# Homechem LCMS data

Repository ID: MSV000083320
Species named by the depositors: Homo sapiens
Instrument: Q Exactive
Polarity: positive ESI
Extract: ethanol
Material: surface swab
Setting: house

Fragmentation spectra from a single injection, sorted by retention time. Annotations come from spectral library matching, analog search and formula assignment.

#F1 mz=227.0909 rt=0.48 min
LARGE: 167.070 [C9H11O3+] 177.054 [C10H9O3+]
SMALL: 91.054 93.070 95.049 103.054 107.049 111.044 121.065 [C8H9O+] 123.044 131.049 [C9H7O+] 137.060 [C8H9O2+] 140.047 149.060 [C9H9O2+] 155.070 159.044 [C10H7O2+] 209.078 227.090 [C11H15O5+ precursor]
Annotation: Ion C11H15O5+, likely [M+H]+ of C11H14O5; structure open. Confidence 0.97.

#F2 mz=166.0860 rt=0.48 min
LARGE: 120.081 [C8H10N+] 166.086 [C9H12NO2+ precursor]
SMALL: 103.054 [C8H7+] 107.049 [C7H7O+] 122.096 124.076 131.049 [C9H7O+] 138.055 138.091 148.075 148.112 149.059 [C9H9O2+]
Annotation: Phenylalanine, C9H11NO2, [M+H]+, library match (level 2). SMILES NC(Cc1ccccc1)C(=O)O. Compound class: Organic acids and derivatives > Carboxylic acids and derivatives.

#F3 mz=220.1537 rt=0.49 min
LARGE: 130.123 [C7H16NO+] 174.149 [C9H20NO2+] 220.154 [C10H22NO4+ precursor]
SMALL: 85.065 87.044 88.076 90.055 104.070 118.086 130.086 132.065 146.081 156.138 160.113 174.077 202.123 202.143 [C10H20NO3+]
Annotation: Ion C10H22NO4+, likely [M+H]+ of C10H21NO4; structure open. Class: Carboxylic acids and derivatives. Confidence 1.00.
Candidates for C10H21NO4 [M+H]+, with the chance of each: CC(C)CC(C(=O)O)N(CCO)CCO (in silico) (14%) | CCC(C)C(C(=O)O)N(CCO)CCO (in silico) (5%) | none of these (81%)

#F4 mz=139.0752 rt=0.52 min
LARGE: 83.049 [C5H7O+] 93.070 [C7H9+] 97.065 [C6H9O+] 111.044 [C6H7O2+] 111.080 [C7H11O+] 121.065 [C8H9O+] 139.075 [C8H11O2+ precursor]
SMALL: 79.054 [C6H7+] 81.034 [C5H5O+] 81.070 [C6H9+] 83.086 [C6H11+] 91.054 [C7H7+] 95.049 [C6H7O+] 95.085 [C7H11+] 97.029 [C5H5O2+] 109.065 [C7H9O+] 121.040 121.101
Annotation: The ion is C8H11O2+. Confidence 1.00.

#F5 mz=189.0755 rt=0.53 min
LARGE: 99.044 [C5H7O2+] 145.049 [C6H9O4+] 189.076 [C8H13O5+ precursor]
SMALL: 87.044 101.023 [C4H5O3+] 115.039
Annotation: Ion formula probably C8H13O5+. Confidence 0.76.
Candidates, with the chance of each: 1,4,7-trioxacycloundecane-8,11-dione, O=C1CCC(=O)OCCOCCO1 as [M+H]+ (30%) | bis(2-hydroxyethyl) butanedioate, O=C(CCC(=O)OCCO)OCCO as [M+H-H2O]+ (9%) | none of these (61%)

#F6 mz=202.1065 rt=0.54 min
LARGE: 184.097 [C9H14NO3+] 202.107 [C9H16NO4+ precursor]
SMALL: 84.044 [C4H6NO+] 86.060 [C4H8NO+] 87.044 [C4H7O2+] 88.039 [C3H6NO2+] 98.060 [C5H8NO+] 99.044 [C5H7O2+] 113.060 [C6H9O2+] 114.091 [C6H12NO+] 116.071 [C5H10NO2+] 128.070 [C6H10NO2+] 142.086 [C7H12NO2+] 144.101 [C7H14NO2+] 146.081 [C6H12NO3+] 156.101 [C8H14NO2+] 156.138 167.070 [C9H11O3+]
Annotation: Ion formula probably C9H16NO4+. Confidence 0.78.

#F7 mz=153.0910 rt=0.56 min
LARGE: 93.070 [C7H9+] 95.049 [C6H7O+] 107.049 [C7H7O+] 111.044 [C6H7O2+] 111.080 [C7H11O+] 125.060 [C7H9O2+] 135.080 [C9H11O+] 153.091 [C9H13O2+ precursor]
SMALL: 79.054 [C6H7+] 81.070 [C6H9+] 83.049 [C5H7O+] 91.054 [C7H7+] 93.034 [C6H5O+] 97.065 [C6H9O+] 107.085 [C8H11+] 109.065 [C7H9O+] 125.096 135.044
Annotation: The ion is C9H13O2+. Confidence 1.00.

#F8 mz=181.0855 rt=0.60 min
LARGE: 95.049 [C6H7O+] 99.044 [C5H7O2+] 107.085 [C8H11+] 109.028 [C6H5O2+] 121.065 [C8H9O+] 135.080 [C9H11O+] 139.075 [C8H11O2+] 163.075 [C10H11O2+] 181.086 [C10H13O3+ precursor]
SMALL: 79.054 [C6H7+] 81.034 [C5H5O+] 93.070 [C7H9+] 107.049 [C7H7O+] 111.080 [C7H11O+] 117.070 [C9H9+] 123.044 [C7H7O2+] 153.055 [C8H9O3+] 153.091 [C9H13O2+]
Annotation: The ion is C10H13O3+. Confidence 1.00.
